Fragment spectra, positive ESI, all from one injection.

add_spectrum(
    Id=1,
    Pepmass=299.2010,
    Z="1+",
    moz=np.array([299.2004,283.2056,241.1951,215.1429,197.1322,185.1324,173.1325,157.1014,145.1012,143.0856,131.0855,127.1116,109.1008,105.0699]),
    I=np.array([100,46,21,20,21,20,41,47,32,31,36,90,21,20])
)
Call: The ion is C20H27O2+. Retention 9.1 min.
Annotated peaks: 299.2004 C20H27O2+ precursor | 241.1951 C18H25+ (loss of C2H2O2) | 215.1429 C15H19O+ (loss of C5H8O) | 109.1008 C8H13+ (loss of C12H14O2) | 105.0699 C8H9+ (loss of C12H18O2)

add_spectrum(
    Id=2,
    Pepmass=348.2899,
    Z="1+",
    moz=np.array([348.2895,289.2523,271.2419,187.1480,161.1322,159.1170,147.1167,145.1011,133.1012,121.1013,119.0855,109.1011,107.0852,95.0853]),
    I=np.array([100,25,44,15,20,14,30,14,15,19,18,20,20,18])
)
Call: Precursor ion composition C22H38NO2+; no structure assigned. Retention 9.2 min.
Annotated peaks: 348.2895 C22H38NO2+ precursor | 289.2523 C20H33O+ (loss of C2H5NO) | 271.2419 C20H31+ (loss of C2H7NO2) | 161.1322 C12H17+ (loss of C10H21NO2) | 119.0855 C9H11+ | 109.1011 C8H13+ | 107.0852 C8H11+ | 95.0853 C7H11+

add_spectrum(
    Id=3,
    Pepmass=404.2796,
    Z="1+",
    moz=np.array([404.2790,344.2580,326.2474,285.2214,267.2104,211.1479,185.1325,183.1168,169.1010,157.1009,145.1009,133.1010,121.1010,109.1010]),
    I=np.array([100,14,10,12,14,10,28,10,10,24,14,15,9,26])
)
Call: Likely formula C24H37NO4 ([M+H]+, ion C24H38NO4+). Retention 9.2 min.
Annotated peaks: 404.2790 C24H38NO4+ precursor | 344.2580 C22H34NO2+ (loss of C2H4O2) | 326.2474 C22H32NO+ (loss of C2H6O3) | 285.2214 C20H29O+ (loss of C4H9NO3) | 267.2104 C20H27+ (loss of C4H11NO4) | 109.1010 C8H13+

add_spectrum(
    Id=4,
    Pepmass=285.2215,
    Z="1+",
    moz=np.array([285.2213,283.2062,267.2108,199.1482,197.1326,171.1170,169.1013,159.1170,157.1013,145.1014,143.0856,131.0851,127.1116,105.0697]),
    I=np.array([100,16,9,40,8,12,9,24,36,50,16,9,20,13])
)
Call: The ion is C20H29O+. Retention 9.0 min.
Annotated peaks: 285.2213 C20H29O+ precursor | 267.2108 C20H27+ (loss of H2O) | 105.0697 C8H9+ (loss of C12H20O)

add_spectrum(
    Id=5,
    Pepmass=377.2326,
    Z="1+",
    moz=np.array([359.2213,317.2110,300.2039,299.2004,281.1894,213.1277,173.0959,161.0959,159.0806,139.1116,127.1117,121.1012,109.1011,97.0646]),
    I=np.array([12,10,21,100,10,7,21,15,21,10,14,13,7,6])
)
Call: The ion is C22H33O5+. Retention 9.1 min.
Annotated peaks: 359.2213 C22H31O4+ (loss of H2O) | 317.2110 C20H29O3+ (loss of C2H4O2) | 299.2004 C20H27O2+ (loss of C2H6O3) | 281.1894 C20H25O+ (loss of C2H8O4) | 213.1277 C15H17O+ (loss of C7H16O4) | 173.0959 C12H13O+ | 161.0959 C11H13O+ | 159.0806 C11H11O+ | 139.1116 C9H15O+ | 109.1011 C8H13+ | 97.0646 C6H9O+

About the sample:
Organism: Dictyota pinnatifida
Acquired on: impact II
Preparation in this study: Organic extracts (MeOH; BuOH and EtOAc fractions of Dichothrix) analyzed by LC-MS/MS on a Bruker impact II.
Dataset: Sea Urchin Feeding studies
Repository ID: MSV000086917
